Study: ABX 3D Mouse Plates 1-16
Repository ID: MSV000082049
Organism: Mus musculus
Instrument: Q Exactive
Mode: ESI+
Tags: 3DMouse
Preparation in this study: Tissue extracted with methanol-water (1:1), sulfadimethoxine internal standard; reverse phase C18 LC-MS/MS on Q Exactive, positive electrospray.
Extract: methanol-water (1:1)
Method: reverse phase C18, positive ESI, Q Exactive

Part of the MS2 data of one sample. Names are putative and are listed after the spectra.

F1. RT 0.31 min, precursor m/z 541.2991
>40%	315.2030 [C14H27N4O4+] 70.0656 [C4H8N+] 147.1131 [C6H15N2O2+] 129.1026 [C6H13N2O+]
10-40%	541.3013 [C24H41N6O8+ (precursor)] 130.0869 [C6H12NO2+] 169.0974 [C8H13N2O2+] 227.1023 [C10H15N2O4+] 218.1504 [C9H20N3O3+] 141.1025 [C7H13N2O+]
F2. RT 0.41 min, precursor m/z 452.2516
>40%	120.0810 [C8H10N+] 129.1024 [C6H13N2O+] 84.0810 [C5H10N+] 147.1131 [C6H15N2O2+] 130.0865 [C6H12NO2+] 452.2516 [C21H34N5O6+ (precursor)]
10-40%	136.0620 [C5H6N5+] 136.0763 [C8H10NO+] 70.0655 [C4H8N+] 294.1824 [C15H24N3O3+]
F3. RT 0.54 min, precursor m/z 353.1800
>40%	353.1801 [C14H26N4NaO5+ (precursor)] 86.0968 [C5H12N+] 84.0812 [C5H10N+] 70.0657 [C4H8N+]
10-40%	282.1428 [C11H21N3NaO4+] 120.0809 [C8H10N+] 72.0812 [C4H10N+] 129.1024 [C6H13N2O+] 84.0447 [C4H6NO+] 236.1378 [C10H19N3NaO2+]

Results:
F1 (541.2991): Ion C24H41N6O8+, likely [M+H]+ of C24H40N6O8; structure open. Confidence 0.99.
Possible structures for C24H40N6O8 [M+H]+ (probability): CC(NC(=O)C1CCCN1C(=O)C(CCC(=O)O)NC(=O)C1CCCN1)C(=O)NC(CCCCN)C(=O)O (in silico) 0.22; other 0.78
F2 (452.2516): Ion C21H34N5O6+, likely [M+H]+ of C21H33N5O6; structure open.
Possible structures for C21H33N5O6 [M+H]+ (probability): CC(N)C(=O)NC(CO)C(=O)NC(Cc1ccccc1)C(=O)NC(CCCCN)C(=O)O (in silico) 0.15; CC(NC(=O)C(N)CO)C(=O)NC(Cc1ccccc1)C(=O)NC(CCCCN)C(=O)O (in silico) 0.03; other 0.82
F3 (353.1800): Ion C14H26N4NaO5+, likely [M+Na]+ of C14H26N4O5; structure open. This ion alone may not settle the call. Confidence 0.93.
